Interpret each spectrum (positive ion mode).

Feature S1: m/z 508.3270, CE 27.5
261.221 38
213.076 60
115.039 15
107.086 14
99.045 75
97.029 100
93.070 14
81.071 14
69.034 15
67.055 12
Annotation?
The ion is C28H46NO7+.
Annotated peaks: 67.055 = C5H7+; 69.034 = C4H5O+; 81.071 = C6H9+; 93.070 = C7H9+; 97.029 = C5H5O2+; 99.045 = C5H7O2+; 107.086 = C8H11+; 115.039 = C5H7O3+; 213.076 = C10H13O5+; 261.221 = C18H29O+

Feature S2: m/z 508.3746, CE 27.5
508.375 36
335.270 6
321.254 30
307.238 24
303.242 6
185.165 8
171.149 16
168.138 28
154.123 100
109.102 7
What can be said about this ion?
Ion C28H50N3O5+, likely [M+H]+ of C28H49N3O5; structure open.
Annotated peaks: 109.102 = C8H13+; 154.123 = C9H16NO+; 168.138 = C10H18NO+; 171.149 = C9H19N2O+; 185.165 = C10H21N2O+; 303.242 = C19H31N2O+; 307.238 = C18H31N2O2+; 321.254 = C19H33N2O2+ (loss of C9H17NO3); 335.270 = C20H35N2O2+ (loss of C8H15NO3); 508.375 = C28H50N3O5+ (precursor)

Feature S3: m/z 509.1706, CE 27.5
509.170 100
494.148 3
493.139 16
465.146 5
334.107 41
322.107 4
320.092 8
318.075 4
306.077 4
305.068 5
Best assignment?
The ion is C30H25N2O6+.
Annotated peaks: 305.068 = C18H11NO4+•; 306.077 = C18H12NO4+; 318.075 = C19H12NO4+ (loss of C11H13NO2); 320.092 = C19H14NO4+ (loss of C11H11NO2); 322.107 = C19H16NO4+ (loss of C11H9NO2); 334.107 = C20H16NO4+ (loss of C10H9NO2); 465.146 = C28H21N2O5+ (loss of C2H4O); 493.139 = C29H21N2O6+ (loss of CH4); 509.170 = C30H25N2O6+ (precursor)

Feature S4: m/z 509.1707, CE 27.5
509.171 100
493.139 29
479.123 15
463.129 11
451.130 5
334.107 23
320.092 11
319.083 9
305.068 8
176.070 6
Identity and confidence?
The ion is C30H25N2O6+.
Annotated peaks: 176.070 = C10H10NO2+; 305.068 = C18H11NO4+•; 319.083 = C19H13NO4+•; 320.092 = C19H14NO4+ (loss of C11H11NO2); 334.107 = C20H16NO4+ (loss of C10H9NO2); 451.130 = C27H19N2O5+ (loss of C3H6O); 463.129 = C28H19N2O5+ (loss of C2H6O); 479.123 = C28H19N2O6+ (loss of C2H6); 493.139 = C29H21N2O6+ (loss of CH4); 509.171 = C30H25N2O6+ (precursor)

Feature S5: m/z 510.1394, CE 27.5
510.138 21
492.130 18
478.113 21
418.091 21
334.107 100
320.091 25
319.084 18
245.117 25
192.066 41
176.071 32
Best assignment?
Formula only (level 4): ion C26H24NO10+; adduct uncertain.
Annotated peaks: 176.071 = C10H10NO2+; 192.066 = C10H10NO3+; 245.117 = C15H17O3+; 319.084 = C19H13NO4+•; 320.091 = C19H14NO4+ (loss of C7H10O6); 334.107 = C20H16NO4+ (loss of C6H8O6); 418.091 = C20H18O10+•; 478.113 = C25H20NO9+ (loss of CH4O); 492.130 = C26H22NO9+ (loss of H2O); 510.138 = C26H24NO10+ (precursor)

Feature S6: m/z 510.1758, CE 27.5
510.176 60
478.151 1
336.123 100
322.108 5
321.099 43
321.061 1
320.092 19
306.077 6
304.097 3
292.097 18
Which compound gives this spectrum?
The ion is best explained as C27H28NO9+.
Annotated peaks: 292.097 = C18H14NO3+; 306.077 = C18H12NO4+; 320.092 = C19H14NO4+ (loss of C8H14O5); 321.099 = C19H15NO4+•; 322.108 = C19H16NO4+ (loss of C8H12O5); 336.123 = C20H18NO4+ (loss of C7H10O5); 510.176 = C27H28NO9+ (precursor)

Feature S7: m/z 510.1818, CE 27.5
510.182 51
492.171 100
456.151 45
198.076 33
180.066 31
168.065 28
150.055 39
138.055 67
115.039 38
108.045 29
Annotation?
The ion is C20H32NO14+.
Annotated peaks: 108.045 = C6H6NO+; 115.039 = C5H7O3+; 138.055 = C7H8NO2+; 150.055 = C8H8NO2+; 168.065 = C8H10NO3+; 180.066 = C9H10NO3+; 198.076 = C9H12NO4+; 456.151 = C20H26NO11+ (loss of 3 H2O); 492.171 = C20H30NO13+ (loss of H2O); 510.182 = C20H32NO14+ (precursor)

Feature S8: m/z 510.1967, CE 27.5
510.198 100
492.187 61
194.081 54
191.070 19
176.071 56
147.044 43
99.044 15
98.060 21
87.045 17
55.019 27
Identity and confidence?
Best ion formula, uncertain: C24H32NO11+.
Annotated peaks: 55.019 = C3H3O+; 87.045 = C4H7O2+; 98.060 = C5H8NO+; 99.044 = C5H7O2+; 147.044 = C9H7O2+; 176.071 = C10H10NO2+; 191.070 = C11H11O3+; 194.081 = C10H12NO3+; 492.187 = C24H30NO10+ (loss of H2O); 510.198 = C24H32NO11+ (precursor)

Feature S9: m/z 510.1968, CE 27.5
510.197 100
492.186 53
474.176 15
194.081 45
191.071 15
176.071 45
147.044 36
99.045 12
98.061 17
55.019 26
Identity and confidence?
Best ion formula, uncertain: C24H32NO11+.
Annotated peaks: 55.019 = C3H3O+; 98.061 = C5H8NO+; 99.045 = C5H7O2+; 147.044 = C9H7O2+; 176.071 = C10H10NO2+; 191.071 = C11H11O3+; 194.081 = C10H12NO3+; 474.176 = C24H28NO9+ (loss of 2 H2O); 492.186 = C24H30NO10+ (loss of H2O); 510.197 = C24H32NO11+ (precursor)

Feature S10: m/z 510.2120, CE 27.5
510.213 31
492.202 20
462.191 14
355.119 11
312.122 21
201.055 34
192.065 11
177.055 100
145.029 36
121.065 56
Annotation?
The ion is C28H32NO8+. Class: Lignan glycosides.
Annotated peaks: 121.065 = C8H9O+; 145.029 = C9H5O2+; 177.055 = C10H9O3+; 192.065 = C10H10NO3+; 201.055 = C12H9O3+; 312.122 = C18H18NO4+ (loss of C10H14O4); 355.119 = C20H19O6+ (loss of C8H13NO2); 462.191 = C27H28NO6+ (loss of CH4O2); 492.202 = C28H30NO7+ (loss of H2O); 510.213 = C28H32NO8+ (precursor)

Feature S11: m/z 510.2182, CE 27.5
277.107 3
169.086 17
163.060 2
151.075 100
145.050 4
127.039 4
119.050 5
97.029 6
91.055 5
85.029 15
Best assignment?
Ion C21H36NO13+, likely [M+NH4]+ of C21H32O13; structure open.
Annotated peaks: 85.029 = C4H5O2+; 91.055 = C7H7+; 97.029 = C5H5O2+; 119.050 = C8H7O+; 127.039 = C6H7O3+; 145.050 = C6H9O4+; 151.075 = C9H11O2+; 169.086 = C9H13O3+

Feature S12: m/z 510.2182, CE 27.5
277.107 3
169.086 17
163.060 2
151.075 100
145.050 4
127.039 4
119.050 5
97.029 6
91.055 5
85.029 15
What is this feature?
Ion C21H36NO13+, likely [M+NH4]+ of C21H32O13; structure open.
Annotated peaks: 85.029 = C4H5O2+; 91.055 = C7H7+; 97.029 = C5H5O2+; 119.050 = C8H7O+; 127.039 = C6H7O3+; 145.050 = C6H9O4+; 151.075 = C9H11O2+; 169.086 = C9H13O3+

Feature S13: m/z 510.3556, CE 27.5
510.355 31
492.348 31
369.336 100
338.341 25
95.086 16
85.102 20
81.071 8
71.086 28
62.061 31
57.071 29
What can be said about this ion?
LPE 20:0, C25H52NO7P, [M+H]+; lysophosphatidylethanolamine by its class-specific fragments. The spectrum gives chain length, not branching or attachment site.
Annotated peaks: 57.071 = C4H9+; 62.061 = C2H8NO+; 71.086 = C5H11+; 81.071 = C6H9+; 85.102 = C6H13+; 95.086 = C7H11+; 338.341 = C22H44NO+ (loss of C3H9O6P); 369.336 = C23H45O3+ (loss of C2H8NO4P); 510.355 = C25H53NO7P+ (precursor)

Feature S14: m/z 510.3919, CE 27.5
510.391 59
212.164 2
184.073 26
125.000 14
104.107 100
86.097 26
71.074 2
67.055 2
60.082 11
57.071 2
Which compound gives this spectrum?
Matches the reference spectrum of LPC O-18:0: C26H56NO6P, ion [M+H]+. Belongs to ether lysophosphatidylcholine. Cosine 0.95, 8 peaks.
Annotated peaks: 57.071 = C4H9+; 60.082 = C3H10N+; 86.097 = C5H12N+; 104.107 = C5H14NO+; 125.000 = C2H6O4P+; 184.073 = C5H15NO4P+; 510.391 = C26H57NO6P+ (precursor)

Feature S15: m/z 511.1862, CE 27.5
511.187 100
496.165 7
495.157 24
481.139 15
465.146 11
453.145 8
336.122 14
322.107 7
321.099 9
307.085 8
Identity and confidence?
The ion is C30H27N2O6+.
Annotated peaks: 307.085 = C18H13NO4+•; 321.099 = C19H15NO4+•; 322.107 = C19H16NO4+ (loss of C11H11NO2); 336.122 = C20H18NO4+ (loss of C10H9NO2); 453.145 = C27H21N2O5+ (loss of C3H6O); 465.146 = C28H21N2O5+ (loss of C2H6O); 481.139 = C28H21N2O6+ (loss of C2H6); 495.157 = C29H23N2O6+ (loss of CH4); 496.165 = C29H24N2O6+•; 511.187 = C30H27N2O6+ (precursor)

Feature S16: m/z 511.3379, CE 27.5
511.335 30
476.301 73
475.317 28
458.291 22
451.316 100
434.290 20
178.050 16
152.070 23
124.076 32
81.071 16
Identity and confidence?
The ion is C27H47N2O7+.
Annotated peaks: 81.071 = C6H9+; 124.076 = C7H10NO+; 152.070 = C8H10NO2+; 178.050 = C9H8NO3+; 434.290 = C25H40NO5+ (loss of C2H7NO2); 451.316 = C25H43N2O5+ (loss of C2H4O2); 458.291 = C27H40NO5+ (loss of 2 H2O + NH3); 475.317 = C27H43N2O5+ (loss of 2 H2O); 476.301 = C27H42NO6+ (loss of H2O + NH3); 511.335 = C27H47N2O7+ (precursor)

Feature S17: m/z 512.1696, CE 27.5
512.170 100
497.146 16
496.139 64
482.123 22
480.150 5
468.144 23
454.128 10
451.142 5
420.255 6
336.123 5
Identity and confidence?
The ion is C30H26NO7+.
Annotated peaks: 336.123 = C20H18NO4+ (loss of C10H8O3); 454.128 = C27H20NO6+ (loss of C3H6O); 468.144 = C28H22NO6+ (loss of C2H4O); 482.123 = C28H20NO7+ (loss of C2H6); 496.139 = C29H22NO7+ (loss of CH4); 497.146 = C29H23NO7+•; 512.170 = C30H26NO7+ (precursor)

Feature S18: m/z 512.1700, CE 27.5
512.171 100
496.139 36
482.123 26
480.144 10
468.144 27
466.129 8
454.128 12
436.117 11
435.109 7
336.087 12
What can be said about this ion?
The ion is C30H26NO7+.
Annotated peaks: 336.087 = C19H14NO5+ (loss of C11H12O2); 435.109 = C27H17NO5+•; 436.117 = C27H18NO5+ (loss of C3H8O2); 454.128 = C27H20NO6+ (loss of C3H6O); 466.129 = C28H20NO6+ (loss of C2H6O); 468.144 = C28H22NO6+ (loss of C2H4O); 480.144 = C29H22NO6+ (loss of CH4O); 482.123 = C28H20NO7+ (loss of C2H6); 496.139 = C29H22NO7+ (loss of CH4); 512.171 = C30H26NO7+ (precursor)

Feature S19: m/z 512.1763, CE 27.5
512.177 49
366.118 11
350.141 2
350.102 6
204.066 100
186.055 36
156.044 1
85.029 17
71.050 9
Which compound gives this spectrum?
Best ion formula, uncertain: C23H30NO12+.
Annotated peaks: 71.050 = C4H7O+; 85.029 = C4H5O2+; 186.055 = C11H8NO2+; 204.066 = C11H10NO3+; 350.102 = C20H16NO5+ (loss of C3H14O7); 366.118 = C17H20NO8+ (loss of C6H10O4); 512.177 = C23H30NO12+ (precursor)

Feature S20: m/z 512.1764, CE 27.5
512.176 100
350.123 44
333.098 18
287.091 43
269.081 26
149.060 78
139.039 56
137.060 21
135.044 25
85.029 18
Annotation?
Best ion formula, uncertain: C23H30NO12+.
Annotated peaks: 85.029 = C4H5O2+; 135.044 = C8H7O2+; 137.060 = C8H9O2+; 139.039 = C7H7O3+; 149.060 = C9H9O2+; 269.081 = C16H13O4+; 287.091 = C16H15O5+; 333.098 = C17H17O7+ (loss of C6H13NO5); 350.123 = C17H20NO7+ (loss of C6H10O5); 512.176 = C23H30NO12+ (precursor)

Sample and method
Source given for the study: Coptis chinensis
Instrument: Q Exactive
Data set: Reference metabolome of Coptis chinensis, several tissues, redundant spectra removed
